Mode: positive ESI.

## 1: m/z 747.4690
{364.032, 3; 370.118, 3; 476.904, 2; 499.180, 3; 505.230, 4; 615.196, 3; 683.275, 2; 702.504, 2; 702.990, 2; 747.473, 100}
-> No confident match or formula. tR 1.8 min.

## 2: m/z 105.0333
{50.014, 14; 51.023, 100 <C4H3+ (C3H2O lost)>; 52.026, 5; 53.039, 7; 63.023, 5 <C5H3+ (C2H2O lost)>; 65.038, 5; 77.038, 47 <C6H5+ (CO lost)>}
-> Best ion formula, uncertain: C7H5O+. tR 1.9 min.

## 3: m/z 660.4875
{85.100, 19 <C6H13+>; 89.059, 100 <C4H9O2+>; 133.085, 80 <C6H13O3+>; 177.114, 24; 185.192, 17; 221.137, 17 <C10H21O5+>; 229.214, 25 <C14H29O2+>; 643.461, 30 <C32H67O12+ (NH3 lost)>; 644.463, 23; 660.491, 66 <C32H70NO12+ (precursor)>}
-> Composition C32H70NO12+; not identified further. Likely class: Organooxygen compounds. tR 2.3 min.

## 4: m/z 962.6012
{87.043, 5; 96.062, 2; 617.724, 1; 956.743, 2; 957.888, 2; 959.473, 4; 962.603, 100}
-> Not annotated. tR 2.2 min.

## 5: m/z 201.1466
{57.034, 20 <C3H5O+ (C8H16O2 lost)>; 57.069, 82 <C4H9+ (C7H12O3 lost)>; 69.069, 4 <C5H9+ (C6H12O3 lost)>; 89.059, 4; 127.110, 36 <C8H15O+ (C3H6O2 lost)>; 128.116, 6; 145.118, 14; 146.122, 6; 184.071, 4; 201.147, 100 <C11H21O3+ (precursor)>}
-> Composition C11H21O3+; not identified further. tR 1.8 min.

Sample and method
MS platform: Agilent QTOF
Medium: CGA
Run type: medium control
Project: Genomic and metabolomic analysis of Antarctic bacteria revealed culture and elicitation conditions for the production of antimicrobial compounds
